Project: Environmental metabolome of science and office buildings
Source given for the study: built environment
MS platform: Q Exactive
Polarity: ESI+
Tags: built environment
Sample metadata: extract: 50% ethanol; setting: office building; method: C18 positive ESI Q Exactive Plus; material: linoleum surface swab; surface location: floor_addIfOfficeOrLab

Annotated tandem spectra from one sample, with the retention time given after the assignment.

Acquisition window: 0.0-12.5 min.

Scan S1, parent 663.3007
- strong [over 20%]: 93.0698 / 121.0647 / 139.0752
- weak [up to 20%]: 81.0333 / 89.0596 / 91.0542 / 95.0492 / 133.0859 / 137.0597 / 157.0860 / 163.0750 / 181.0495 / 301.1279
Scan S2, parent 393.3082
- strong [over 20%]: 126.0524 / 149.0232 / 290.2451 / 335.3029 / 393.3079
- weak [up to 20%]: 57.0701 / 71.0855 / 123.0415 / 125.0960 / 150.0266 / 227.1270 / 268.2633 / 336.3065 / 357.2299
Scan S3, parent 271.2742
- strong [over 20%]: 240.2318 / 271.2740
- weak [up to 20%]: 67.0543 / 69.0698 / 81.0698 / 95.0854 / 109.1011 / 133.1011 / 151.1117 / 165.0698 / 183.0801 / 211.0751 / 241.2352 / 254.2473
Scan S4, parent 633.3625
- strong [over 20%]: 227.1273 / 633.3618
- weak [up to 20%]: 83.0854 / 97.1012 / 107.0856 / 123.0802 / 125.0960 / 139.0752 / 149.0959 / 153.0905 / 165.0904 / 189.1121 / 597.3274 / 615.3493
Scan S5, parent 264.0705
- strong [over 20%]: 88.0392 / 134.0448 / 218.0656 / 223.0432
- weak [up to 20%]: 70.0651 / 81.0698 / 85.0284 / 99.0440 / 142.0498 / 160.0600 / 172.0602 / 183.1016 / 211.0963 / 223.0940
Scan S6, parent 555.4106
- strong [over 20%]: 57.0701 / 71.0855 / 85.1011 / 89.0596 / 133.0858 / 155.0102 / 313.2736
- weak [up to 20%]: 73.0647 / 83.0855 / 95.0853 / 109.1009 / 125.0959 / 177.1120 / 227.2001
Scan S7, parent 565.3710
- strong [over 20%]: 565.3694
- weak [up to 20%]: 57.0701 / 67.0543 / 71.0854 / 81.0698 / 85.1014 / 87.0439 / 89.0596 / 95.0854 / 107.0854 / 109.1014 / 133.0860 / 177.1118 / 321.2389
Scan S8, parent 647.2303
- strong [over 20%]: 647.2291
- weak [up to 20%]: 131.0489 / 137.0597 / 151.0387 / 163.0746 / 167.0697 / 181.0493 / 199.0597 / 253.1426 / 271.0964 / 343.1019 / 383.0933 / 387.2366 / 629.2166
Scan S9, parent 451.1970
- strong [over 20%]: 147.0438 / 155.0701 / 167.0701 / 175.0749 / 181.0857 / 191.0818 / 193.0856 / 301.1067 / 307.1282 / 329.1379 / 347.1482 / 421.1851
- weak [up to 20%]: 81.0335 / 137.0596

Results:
S1 (663.3007): The ion is C34H47O13+. Elutes at 240 s.
Peak formulas, by exact mass: 301.1279: C14H21O7+; 181.0495: C9H9O4+; 163.0750: C10H11O2+; 157.0860: C8H13O3+; 139.0752: C8H11O2+; 137.0597: C8H9O2+; 133.0859: C6H13O3+; 121.0647: C8H9O+; 95.0492: C6H7O+; 93.0698: C7H9+; 91.0542: C7H7+; 89.0596: C4H9O2+; 81.0333: C5H5O+
S2 (393.3082): The ion is C21H42N2NaO3+. This ion alone may not settle the call. Confidence 0.91. Elutes at 346 s.
Peak formulas, by exact mass: 393.3079: C21H42N2NaO3+ (precursor); 335.3029: C19H40N2NaO+ (loss of C2H2O2); 290.2451: C17H33NNaO+ (loss of C4H9NO2); 268.2633: C17H34NO+ (loss of C4H8NNaO2); 126.0524: C4H9NNaO2+; 125.0960: C8H13O+; 123.0415: C5H8NaO2+; 71.0855: C5H11+; 57.0701: C4H9+
S3 (271.2742): Likely formula C16H34N2O ([M+H]+, ion C16H35N2O+). Confidence 0.96. Elutes at 310 s.
Peak formulas, by exact mass: 271.2740: C16H35N2O+ (precursor); 254.2473: C16H32NO+ (loss of NH3); 240.2318: C15H30NO+ (loss of CH5N); 133.1011: C10H13+ (loss of C6H22N2O); 109.1011: C8H13+ (loss of C8H22N2O); 95.0854: C7H11+ (loss of C9H24N2O); 81.0698: C6H9+ (loss of C10H26N2O); 69.0698: C5H9+; 67.0543: C5H7+
Possible structures for C16H34N2O [M+H]+ (probability): N-[3-(methylamino)propyl]dodecanamide, CCCCCCCCCCCC(=O)NCCCNC (0.25); something else (0.75)
S4 (633.3625): C35H53O10+ fits the precursor and fragments; [M+H]+ of C35H52O10. Structure not assigned. Elutes at 309 s.
Peak formulas, by exact mass: 633.3618: C35H53O10+ (precursor); 227.1273: C12H19O4+; 189.1121: C9H17O4+; 165.0904: C10H13O2+; 153.0905: C9H13O2+; 149.0959: C10H13O+; 139.0752: C8H11O2+; 125.0960: C8H13O+; 123.0802: C8H11O+; 107.0856: C8H11+; 97.1012: C7H13+; 83.0854: C6H11+
S5 (264.0705): The ion is C9H14NO8+. Class: Carboxylic acids and derivatives. Confidence 1.00. Elutes at 45 s.
Peak formulas, by exact mass: 218.0656: C8H12NO6+ (loss of CH2O2); 172.0602: C7H10NO4+ (loss of C2H4O4); 160.0600: C6H10NO4+ (loss of C3H4O4); 142.0498: C6H8NO3+ (loss of C3H6O5); 134.0448: C4H8NO4+ (loss of C5H6O4); 99.0440: C5H7O2+ (loss of C4H7NO6); 88.0392: C3H6NO2+ (loss of C6H8O6); 85.0284: C4H5O2+ (loss of C5H9NO6); 81.0698: C6H9+ (loss of C3H5NO8); 70.0651: C4H8N+ (loss of C5H6O8)
S6 (555.4106): Likely formula C28H58O10 ([M+H]+, ion C28H59O10+). Class: Organooxygen compounds. Confidence 0.92. Elutes at 394 s.
Peak formulas, by exact mass: 227.2001: C14H27O2+; 177.1120: C8H17O4+; 133.0858: C6H13O3+; 125.0959: C8H13O+; 109.1009: C8H13+; 95.0853: C7H11+; 89.0596: C4H9O2+; 85.1011: C6H13+; 83.0855: C6H11+; 73.0647: C4H9O+; 71.0855: C5H11+; 57.0701: C4H9+
Possible structures for C28H58O10 [M+H]+ (probability): CCCCCCCCCCOCCOCCOCCOCCOCCOCCOCCOCCOCCO (0.52); CC(C)CCCCCCCOCCOCCOCCOCCOCCOCCOCCOCCOCCO (0.06); something else (0.42)
S7 (565.3710): Likely formula C30H54O8 ([M+Na]+, ion C30H54NaO8+). This ion alone may not settle the call. Confidence 0.91. Elutes at 471 s.
Peak formulas, by exact mass: 565.3694: C30H54NaO8+ (precursor); 321.2389: C18H34NaO3+; 109.1014: C8H13+; 107.0854: C8H11+; 95.0854: C7H11+; 87.0439: C4H7O2+; 85.1014: C6H13+; 81.0698: C6H9+; 71.0854: C5H11+; 67.0543: C5H7+; 57.0701: C4H9+
S8 (647.2303): Likely formula C30H40O14 ([M+Na]+, ion C30H40NaO14+). Elutes at 226 s.
Peak formulas, by exact mass: 647.2291: C30H40NaO14+ (precursor); 387.2366: C20H35O7+; 383.0933: C15H20NaO10+; 343.1019: C15H19O9+; 271.0964: C16H15O4+; 253.1426: C14H21O4+; 199.0597: C9H11O5+; 181.0493: C9H9O4+; 167.0697: C9H11O3+; 163.0746: C10H11O2+; 151.0387: C8H7O3+; 137.0597: C8H9O2+; 131.0489: C9H7O+
Possible structures for C30H40O14 [M+Na]+ (probability): COc1cc(C(=O)OCC2OC(OC3CC4(C)COC(C)(C3)C4(O)C=CC(C)=CC(=O)O)C(O)C(O)C2O)cc(OC)c1O (0.40); something else (0.60)
S9 (451.1970): Likely formula C23H30O9 ([M+H]+, ion C23H31O9+). Confidence 0.91. Elutes at 191 s.
Peak formulas, by exact mass: 421.1851: C22H29O8+ (loss of CH2O); 347.1482: C19H23O6+ (loss of C4H8O3); 329.1379: C19H21O5+ (loss of C4H10O4); 301.1067: C17H17O5+ (loss of C6H14O4); 193.0856: C11H13O3+; 181.0857: C10H13O3+; 175.0749: C11H11O2+; 167.0701: C9H11O3+; 155.0701: C8H11O3+; 147.0438: C9H7O2+; 137.0596: C8H9O2+; 81.0335: C5H5O+
